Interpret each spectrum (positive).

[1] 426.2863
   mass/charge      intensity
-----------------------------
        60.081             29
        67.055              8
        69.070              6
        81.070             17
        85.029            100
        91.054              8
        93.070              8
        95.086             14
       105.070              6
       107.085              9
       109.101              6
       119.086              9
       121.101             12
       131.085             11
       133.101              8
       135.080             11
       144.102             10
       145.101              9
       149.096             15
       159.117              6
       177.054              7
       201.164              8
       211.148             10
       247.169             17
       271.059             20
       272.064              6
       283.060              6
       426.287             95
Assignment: acylcarnitine; CAR 16:3;O2; C23H39NO6; [M+H]+. Eluted at 231 s.
Peak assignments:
- m/z 60.081 C3H10N+
- m/z 67.055 C5H7+
- m/z 69.070 C5H9+
- m/z 81.070 C6H9+
- m/z 85.029 C4H5O2+
- m/z 91.054 C7H7+
- m/z 93.070 C7H9+
- m/z 95.086 C7H11+
- m/z 105.070 C8H9+
- m/z 107.085 C8H11+
- m/z 109.101 C8H13+
- m/z 119.086 C9H11+
- m/z 121.101 C9H13+
- m/z 131.085 C10H11+
- m/z 133.101 C10H13+
- m/z 135.080 C9H11O+
- m/z 144.102 C7H14NO2+
- m/z 145.101 C11H13+
- m/z 149.096 C10H13O+
- m/z 159.117 C12H15+
- m/z 177.054 C10H9O3+
- m/z 201.164 C15H21+
- m/z 211.148 C16H19+
- m/z 247.169 C16H23O2+
- m/z 426.287 C23H40NO6+ (precursor)

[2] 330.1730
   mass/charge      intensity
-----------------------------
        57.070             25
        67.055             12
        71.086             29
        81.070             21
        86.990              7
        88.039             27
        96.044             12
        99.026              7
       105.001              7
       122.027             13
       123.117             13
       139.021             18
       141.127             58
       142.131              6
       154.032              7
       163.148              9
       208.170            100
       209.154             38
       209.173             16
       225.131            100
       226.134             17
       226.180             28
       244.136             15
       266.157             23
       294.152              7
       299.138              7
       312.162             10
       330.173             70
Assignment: Composition C16H28NO4S+; not identified further. Likely class: Carboxylic acids and derivatives. Eluted at 231 s.
Peak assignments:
- m/z 57.070 C4H9+
- m/z 67.055 C5H7+
- m/z 71.086 C5H11+
- m/z 81.070 C6H9+
- m/z 86.990 C3H3OS+
- m/z 88.039 C3H6NO2+
- m/z 96.044 C5H6NO+
- m/z 99.026 C5H7S+
- m/z 105.001 C3H5O2S+
- m/z 122.027 C3H8NO2S+
- m/z 123.117 C9H15+
- m/z 139.021 C7H7OS+
- m/z 141.127 C9H17O+
- m/z 154.032 C7H8NOS+
- m/z 163.148 C12H19+
- m/z 208.170 C13H22NO+
- m/z 209.154 C13H21O2+
- m/z 225.131 C13H21OS+
- m/z 226.180 C13H24NO2+
- m/z 244.136 C12H22NO2S+ loss of C4H6O2
- m/z 266.157 C15H24NOS+ loss of CH2O2 + H2O
- m/z 294.152 C16H24NO2S+ loss of 2 H2O
- m/z 312.162 C16H26NO3S+ loss of H2O
- m/z 330.173 C16H28NO4S+ (precursor)

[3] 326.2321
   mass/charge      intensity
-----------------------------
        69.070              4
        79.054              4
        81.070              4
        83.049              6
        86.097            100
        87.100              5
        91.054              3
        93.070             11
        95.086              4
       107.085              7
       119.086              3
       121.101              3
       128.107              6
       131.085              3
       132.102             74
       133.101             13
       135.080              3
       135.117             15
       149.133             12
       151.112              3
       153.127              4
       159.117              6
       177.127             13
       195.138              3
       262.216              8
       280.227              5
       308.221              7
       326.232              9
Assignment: Ion C18H32NO4+, likely [M+H]+ of C18H31NO4; structure open. Likely class: Carboxylic acids and derivatives. Eluted at 233 s.
Possible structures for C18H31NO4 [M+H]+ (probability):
- N-<9,10-dihydrojasmonoyl>-(S)-isoleucine, CCCCCC1C(=O)CCC1CC(=O)NC(C(=O)O)C(C)CC, p=0.21
- not listed, p=0.79
Peak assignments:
- m/z 79.054 C6H7+
- m/z 83.049 C5H7O+
- m/z 86.097 C5H12N+
- m/z 93.070 C7H9+
- m/z 107.085 C8H11+
- m/z 128.107 C7H14NO+
- m/z 132.102 C6H14NO2+
- m/z 133.101 C10H13+
- m/z 135.117 C10H15+
- m/z 149.133 C11H17+
- m/z 153.127 C10H17O+
- m/z 159.117 C12H15+
- m/z 177.127 C12H17O+
- m/z 262.216 C17H28NO+ loss of CH2O2 + H2O
- m/z 280.227 C17H30NO2+ loss of CH2O2
- m/z 308.221 C18H30NO3+ loss of H2O
- m/z 326.232 C18H32NO4+ (precursor)

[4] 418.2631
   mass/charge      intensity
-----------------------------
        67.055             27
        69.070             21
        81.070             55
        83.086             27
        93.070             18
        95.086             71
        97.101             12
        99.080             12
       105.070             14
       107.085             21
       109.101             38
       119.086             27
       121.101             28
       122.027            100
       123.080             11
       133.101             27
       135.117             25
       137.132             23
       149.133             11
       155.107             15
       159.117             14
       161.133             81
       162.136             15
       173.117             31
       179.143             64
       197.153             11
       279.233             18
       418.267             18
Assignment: Ion C21H40NO5S+, likely [M+H]+ of C21H39NO5S; structure open. Eluted at 235 s.
Peak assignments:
- m/z 67.055 C5H7+
- m/z 69.070 C5H9+
- m/z 81.070 C6H9+
- m/z 83.086 C6H11+
- m/z 93.070 C7H9+
- m/z 95.086 C7H11+
- m/z 97.101 C7H13+
- m/z 99.080 C6H11O+
- m/z 105.070 C8H9+
- m/z 107.085 C8H11+
- m/z 109.101 C8H13+
- m/z 119.086 C9H11+
- m/z 121.101 C9H13+
- m/z 122.027 C3H8NO2S+
- m/z 123.080 C8H11O+
- m/z 133.101 C10H13+
- m/z 135.117 C10H15+
- m/z 137.132 C10H17+
- m/z 149.133 C11H17+
- m/z 155.107 C9H15O2+
- m/z 159.117 C12H15+
- m/z 161.133 C12H17+
- m/z 173.117 C9H17O3+
- m/z 179.143 C12H19O+
- m/z 197.153 C12H21O2+
- m/z 279.233 C18H31O2+
- m/z 418.267 C21H40NO5S+ (precursor)

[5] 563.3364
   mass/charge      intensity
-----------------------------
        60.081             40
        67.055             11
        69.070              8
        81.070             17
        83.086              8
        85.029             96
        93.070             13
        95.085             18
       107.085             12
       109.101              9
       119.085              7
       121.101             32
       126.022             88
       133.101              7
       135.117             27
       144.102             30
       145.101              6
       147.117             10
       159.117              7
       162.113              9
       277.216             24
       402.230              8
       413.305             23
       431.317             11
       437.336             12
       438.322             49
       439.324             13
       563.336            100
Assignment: Ion C27H51N2O8S+, likely [M+H]+ of C27H50N2O8S; structure open. Eluted at 237 s.
Possible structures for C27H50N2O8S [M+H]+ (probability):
- C[N+](C)(C)CC(CC(=O)[O-])OC(=O)CCCCCCCC=CCCCCCCCC(=O)NCCS(=O)(=O)O (in silico), p=0.19
- not listed, p=0.81
Peak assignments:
- m/z 60.081 C3H10N+
- m/z 67.055 C5H7+
- m/z 69.070 C5H9+
- m/z 81.070 C6H9+
- m/z 83.086 C6H11+
- m/z 85.029 C4H5O2+
- m/z 93.070 C7H9+
- m/z 95.085 C7H11+
- m/z 107.085 C8H11+
- m/z 109.101 C8H13+
- m/z 119.085 C9H11+
- m/z 121.101 C9H13+
- m/z 126.022 C2H8NO3S+
- m/z 133.101 C10H13+
- m/z 135.117 C10H15+
- m/z 144.102 C7H14NO2+
- m/z 145.101 C11H13+
- m/z 147.117 C11H15+
- m/z 159.117 C12H15+
- m/z 162.113 C7H16NO3+
- m/z 277.216 C18H29O2+
- m/z 402.230 C20H36NO5S+
- m/z 431.317 C24H47O4S+
- m/z 437.336 C25H45N2O4+
- m/z 438.322 C25H44NO5+
- m/z 563.336 C27H51N2O8S+ (precursor)

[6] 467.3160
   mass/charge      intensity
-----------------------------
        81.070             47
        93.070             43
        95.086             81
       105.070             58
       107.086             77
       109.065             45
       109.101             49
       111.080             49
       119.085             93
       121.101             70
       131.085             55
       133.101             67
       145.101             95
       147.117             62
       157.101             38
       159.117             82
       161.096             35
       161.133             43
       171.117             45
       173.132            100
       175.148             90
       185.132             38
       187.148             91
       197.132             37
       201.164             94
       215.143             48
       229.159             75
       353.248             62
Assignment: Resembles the [M+H-H2O]+ spectrum of alisol F (CC1CC(C(O)C(C)(C)O)OC2CC3(C)C(=C12)CC(O)C1C2(C)CCC(=O)C(C)(C)C2CCC13C, m/z 471.3469); the precursor differs by -H4. 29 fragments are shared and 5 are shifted. Ion formula C30H43O4+. The formula is firmer than the structure. Eluted at 238 s.
Peak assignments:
- m/z 81.070 C6H9+
- m/z 93.070 C7H9+
- m/z 95.086 C7H11+
- m/z 105.070 C8H9+
- m/z 107.086 C8H11+
- m/z 109.101 C8H13+
- m/z 119.085 C9H11+
- m/z 121.101 C9H13+
- m/z 131.085 C10H11+
- m/z 133.101 C10H13+
- m/z 145.101 C11H13+
- m/z 147.117 C11H15+
- m/z 157.101 C12H13+
- m/z 159.117 C12H15+
- m/z 161.096 C11H13O+
- m/z 161.133 C12H17+
- m/z 171.117 C13H15+
- m/z 173.132 C13H17+
- m/z 175.148 C13H19+
- m/z 185.132 C14H17+
- m/z 187.148 C14H19+
- m/z 197.132 C15H17+
- m/z 201.164 C15H21+
- m/z 229.159 C16H21O+

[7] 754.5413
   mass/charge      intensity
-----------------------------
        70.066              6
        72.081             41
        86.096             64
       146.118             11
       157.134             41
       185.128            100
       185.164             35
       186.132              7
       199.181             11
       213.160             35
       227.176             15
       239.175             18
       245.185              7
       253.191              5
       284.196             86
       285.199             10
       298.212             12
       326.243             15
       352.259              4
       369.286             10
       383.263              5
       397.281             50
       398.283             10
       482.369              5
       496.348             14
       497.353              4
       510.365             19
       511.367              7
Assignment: Ion C38H72N7O8+, likely [M+H]+ of C38H71N7O8; structure open. Eluted at 241 s.
Peak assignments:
- m/z 70.066 C4H8N+
- m/z 72.081 C4H10N+
- m/z 86.096 C5H12N+
- m/z 146.118 C7H16NO2+
- m/z 157.134 C8H17N2O+
- m/z 185.128 C9H17N2O2+
- m/z 185.164 C10H21N2O+
- m/z 199.181 C11H23N2O+
- m/z 213.160 C11H21N2O2+
- m/z 227.176 C12H23N2O2+
- m/z 239.175 C13H23N2O2+
- m/z 245.185 C12H25N2O3+
- m/z 253.191 C14H25N2O2+
- m/z 284.196 C14H26N3O3+
- m/z 298.212 C15H28N3O3+
- m/z 326.243 C17H32N3O3+
- m/z 352.259 C19H34N3O3+
- m/z 369.286 C19H37N4O3+
- m/z 510.365 C26H48N5O5+

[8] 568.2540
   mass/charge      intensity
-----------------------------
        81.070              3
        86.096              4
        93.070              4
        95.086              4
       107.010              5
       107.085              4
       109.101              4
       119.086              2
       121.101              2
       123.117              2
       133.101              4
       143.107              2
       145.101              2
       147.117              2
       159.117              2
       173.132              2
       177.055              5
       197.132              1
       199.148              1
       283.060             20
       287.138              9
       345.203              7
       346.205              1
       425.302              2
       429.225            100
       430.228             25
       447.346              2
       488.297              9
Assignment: Ion C26H43NNaO9S+, likely [M+Na]+ of C26H43NO9S; structure open. This ion alone may not settle the call. Eluted at 245 s.
Peak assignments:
- m/z 95.086 C7H11+
- m/z 107.010 C4H4NaO2+
- m/z 177.055 C10H9O3+
- m/z 345.203 C19H30NaO4+
- m/z 488.297 C26H43NNaO6+ loss of SO3

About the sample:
Source: Mus musculus
Instrument: Q Exactive
Study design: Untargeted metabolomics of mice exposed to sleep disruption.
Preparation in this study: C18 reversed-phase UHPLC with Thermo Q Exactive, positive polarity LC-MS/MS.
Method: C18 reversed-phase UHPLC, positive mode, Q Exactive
Treatment: sleep disruption (group not specified)
Strain: C57BL/6N
Dataset: ONR MouseStudy
Accession: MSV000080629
